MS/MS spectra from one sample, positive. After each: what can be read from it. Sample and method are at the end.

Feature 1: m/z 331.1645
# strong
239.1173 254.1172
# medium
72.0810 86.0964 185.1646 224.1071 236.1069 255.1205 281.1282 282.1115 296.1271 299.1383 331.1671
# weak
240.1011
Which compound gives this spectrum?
Fragments: 282.1115 C17H16NO3+, 254.1172 C16H16NO2+, 239.1173 C15H15N2O+. C18H23N2O4+; most likely C18H22N2O4 as [M+H]+. No structure assigned. Eluted at 149 s.

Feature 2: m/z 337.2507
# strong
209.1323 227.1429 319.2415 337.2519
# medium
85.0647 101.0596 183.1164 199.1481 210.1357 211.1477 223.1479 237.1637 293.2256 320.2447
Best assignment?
Ion formula probably C24H33O+. May be an in-source fragment. Eluted at 268 s.

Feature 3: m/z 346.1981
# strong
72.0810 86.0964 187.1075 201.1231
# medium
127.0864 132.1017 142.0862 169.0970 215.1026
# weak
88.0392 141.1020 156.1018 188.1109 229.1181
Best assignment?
C15H28N3O6+; most likely C15H27N3O6 as [M+H]+. No structure assigned. Eluted at 123 s.
Structure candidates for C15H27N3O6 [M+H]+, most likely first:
  Val-Asp-Ile, CCC(C)C(NC(=O)C(CC(=O)O)NC(=O)C(N)C(C)C)C(=O)O: 0.09
  Val-Asp-Leu, CC(C)CC(NC(=O)C(CC(=O)O)NC(=O)C(N)C(C)C)C(=O)O: 0.07
  none of these: 0.84

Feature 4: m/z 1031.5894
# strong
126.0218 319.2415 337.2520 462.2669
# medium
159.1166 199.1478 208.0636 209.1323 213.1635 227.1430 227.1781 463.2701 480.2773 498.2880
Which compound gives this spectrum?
Fragments: 480.2773 C26H42NO5S+, 462.2669 C26H40NO4S+, 126.0218 C2H8NO3S+. Ion formula C52H91N2O14S2+; adduct and structure open. Class: Steroids and steroid derivatives. Eluted at 234 s.
Structure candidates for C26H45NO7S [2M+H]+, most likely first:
  Taurocholic acid, CC(CCC(=O)NCCS(=O)(=O)O)C1CCC2C3C(O)CC4CC(O)CCC4(C)C3CC(O)C12C: 0.30
  none of these: 0.70

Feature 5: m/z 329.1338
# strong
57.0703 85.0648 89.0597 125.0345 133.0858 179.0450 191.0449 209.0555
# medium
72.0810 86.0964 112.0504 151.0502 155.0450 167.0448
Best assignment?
C14H21N2O7+; most likely C14H20N2O7 as [M+H]+. No structure assigned. Eluted at 160 s.

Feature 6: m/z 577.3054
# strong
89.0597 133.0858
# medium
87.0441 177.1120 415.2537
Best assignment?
C24H49O15+; most likely C24H48O15 as [M+H]+. No structure assigned. Class: Organooxygen compounds. Eluted at 147 s.
Structure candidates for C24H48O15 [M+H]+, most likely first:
  OCCOCCOCCOCCOCCOCCOCCOCCOCCOC1OC(CO)C(O)C(O)C1O (in silico): 0.22
  none of these: 0.78

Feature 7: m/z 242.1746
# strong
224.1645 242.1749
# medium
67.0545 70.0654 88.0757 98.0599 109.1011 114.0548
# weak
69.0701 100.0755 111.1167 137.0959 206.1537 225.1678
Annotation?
Ion formula C13H24NO3+; adduct and structure open. Eluted at 235 s.

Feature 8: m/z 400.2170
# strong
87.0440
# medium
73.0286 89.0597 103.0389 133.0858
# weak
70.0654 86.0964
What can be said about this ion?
C16H34NO10+; most likely C16H30O10 as [M+NH4]+. No structure assigned. Class: Carboxylic acids and derivatives. Eluted at 170 s.
Structure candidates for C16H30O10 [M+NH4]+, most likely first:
  CC(=O)OCCOCCOCCOCCOCCOCCOCC(=O)O: 0.21
  none of these: 0.79

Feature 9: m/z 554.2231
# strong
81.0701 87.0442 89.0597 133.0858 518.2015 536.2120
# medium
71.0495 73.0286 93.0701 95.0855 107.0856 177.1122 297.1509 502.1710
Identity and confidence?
Ion formula probably C26H36NO12+. Eluted at 260 s.

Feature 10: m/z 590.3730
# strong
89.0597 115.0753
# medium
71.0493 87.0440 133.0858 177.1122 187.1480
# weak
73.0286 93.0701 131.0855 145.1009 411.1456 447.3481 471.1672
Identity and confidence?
C26H56NO13+; most likely C26H52O13 as [M+NH4]+. No structure assigned. Eluted at 232 s.
Structure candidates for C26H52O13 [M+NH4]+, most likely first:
  CCCC(=O)OCCOCCOCCOCCOCCOCCOCCOCCOCCOCCOCCO: 0.34
  C=COCCOCCOCCOCCOCCOCCOCCOCCOCCOCCOCCOCCO: 0.09
  CC(C)C(=O)OCCOCCOCCOCCOCCOCCOCCOCCOCCOCCOCCO (in silico): 0.04
  none of these: 0.53

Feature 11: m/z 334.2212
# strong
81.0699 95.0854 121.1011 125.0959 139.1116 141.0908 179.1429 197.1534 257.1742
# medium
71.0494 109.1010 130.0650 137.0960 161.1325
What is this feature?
Peaks explained: 257.1742 C14H25O4+, 197.1534 C12H21O2+, 141.0908 C8H13O2+, 125.0959 C8H13O+, 95.0854 C7H11+, 81.0699 C6H9+. C16H32NO6+; most likely C16H28O6 as [M+NH4]+. No structure assigned. Eluted at 240 s.

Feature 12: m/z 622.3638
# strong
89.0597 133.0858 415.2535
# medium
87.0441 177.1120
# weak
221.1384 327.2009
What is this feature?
C26H56NO15+; most likely C26H52O15 as [M+NH4]+. No structure assigned. Class: Organooxygen compounds. Eluted at 148 s.
Structure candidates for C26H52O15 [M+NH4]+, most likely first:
  CC1OC(OCCOCCOCCOCCOCCOCCOCCOCCOCCOCCO)C(O)C(O)C1O (in silico): 0.10
  OCCOCCOCCOCCOCCOCCOCCOCCOCCOCCOC1CC(O)C(O)C(CO)O1 (in silico): 0.03
  none of these: 0.87

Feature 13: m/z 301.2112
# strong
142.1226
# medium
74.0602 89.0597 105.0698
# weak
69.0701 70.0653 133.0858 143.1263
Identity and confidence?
C15H29N2O4+; most likely C15H28N2O4 as [M+H]+. No structure assigned. Class: Carboxylic acids and derivatives. Eluted at 150 s.

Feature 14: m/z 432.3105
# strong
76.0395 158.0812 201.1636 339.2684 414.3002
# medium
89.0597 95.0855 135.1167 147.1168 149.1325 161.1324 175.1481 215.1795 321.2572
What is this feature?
Neutral formula C26H43NO5 ([M+H-H2O]+); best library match Glycoursodeoxycholic acid, SMILES CC(CCC(=O)NCC(=O)O)C1CCC2C3C(O)CC4CC(O)CCC4(C)C3CCC12C. Eluted at 254 s.

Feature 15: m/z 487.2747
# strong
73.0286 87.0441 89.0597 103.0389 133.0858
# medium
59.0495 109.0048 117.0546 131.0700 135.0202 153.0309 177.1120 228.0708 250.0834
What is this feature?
C21H43O12+; most likely C21H42O12 as [M+H]+. No structure assigned. Eluted at 183 s.
Structure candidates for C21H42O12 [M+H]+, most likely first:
  COC(=O)COCCOCCOCCOCCOCCOCCOCCOCCOCCO: 0.32
  O=C(O)CCOCCOCCOCCOCCOCCOCCOCCOCCOCCO: 0.11
  none of these: 0.57

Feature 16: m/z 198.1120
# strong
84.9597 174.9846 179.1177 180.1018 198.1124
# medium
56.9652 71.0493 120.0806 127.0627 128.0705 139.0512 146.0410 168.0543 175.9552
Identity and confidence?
Ion formula C10H16NO3+; adduct and structure open. Eluted at 123 s.

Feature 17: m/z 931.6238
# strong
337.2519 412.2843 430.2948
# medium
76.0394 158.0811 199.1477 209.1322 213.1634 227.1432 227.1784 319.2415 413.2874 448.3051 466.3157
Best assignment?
Ion formula C52H87N2O12+; adduct and structure open. Class: Steroids and steroid derivatives. Eluted at 268 s.
Structure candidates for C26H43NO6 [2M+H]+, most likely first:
  glycocholic acid, CC(CCC(=O)NCC(=O)O)C1CCC2C3C(O)CC4CC(O)CCC4(C)C3CC(O)C12C: 0.30
  CC(CCC(=O)NCC(=O)O)C1CCC2C3(O)CCC4CC(O)CCC4(C)C3CC(O)C12C: 0.08
  glycohyocholic acid, CC(CCC(=O)NCC(=O)O)C1CCC2C3C(O)C(O)C4CC(O)CCC4(C)C3CCC12C: 0.05
  none of these: 0.57

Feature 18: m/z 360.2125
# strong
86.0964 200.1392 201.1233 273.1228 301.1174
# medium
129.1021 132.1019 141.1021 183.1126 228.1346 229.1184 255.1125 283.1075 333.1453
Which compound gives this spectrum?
C16H30N3O6+; most likely C16H29N3O6 as [M+H]+. No structure assigned. Eluted at 169 s.
Structure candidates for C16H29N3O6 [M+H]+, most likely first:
  Leu-Asp-Ile, CCC(C)C(NC(=O)C(CC(=O)O)NC(=O)C(N)CC(C)C)C(=O)O: 0.10
  Ile-Asp-Ile, CCC(C)C(N)C(=O)NC(CC(=O)O)C(=O)NC(C(=O)O)C(C)CC: 0.08
  Leu-Asp-Leu, CC(C)CC(N)C(=O)NC(CC(=O)O)C(=O)NC(CC(C)C)C(=O)O: 0.06
  Ile-Asp-Leu, CCC(C)C(N)C(=O)NC(CC(=O)O)C(=O)NC(CC(C)C)C(=O)O: 0.04
  none of these: 0.72

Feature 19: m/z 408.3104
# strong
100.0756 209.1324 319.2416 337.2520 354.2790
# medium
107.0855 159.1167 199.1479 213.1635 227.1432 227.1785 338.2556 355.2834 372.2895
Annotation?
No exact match. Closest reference: glycocholic acid, CC(CCC(O)=NCC(=O)O)C1CCC2C3C(O)CC4CC(O)CCC4(C)C3CC(O)C12C ([M+H]+ 466.3163), shifted by -58.0055 (-C2H2O2). So [M+H]+ of C24H41NO4. The link is tentative. Eluted at 271 s.

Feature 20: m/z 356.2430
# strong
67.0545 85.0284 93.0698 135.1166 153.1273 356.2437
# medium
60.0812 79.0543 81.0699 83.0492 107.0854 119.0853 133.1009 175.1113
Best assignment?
Main product ions: 153.1273 C10H17O+, 135.1166 C10H15+, 85.0284 C4H5O2+. C19H34NO5+; most likely C19H33NO5 as [M+H]+. No structure assigned. Eluted at 273 s.

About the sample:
Organism: Homo sapiens
MS platform: Q Exactive
Study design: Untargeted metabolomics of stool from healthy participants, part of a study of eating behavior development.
Extract: ethanol-water (9:1)
Material: stool
Method: C18 RP-UHPLC, Q Exactive, positive mode
Clinical group: healthy
Data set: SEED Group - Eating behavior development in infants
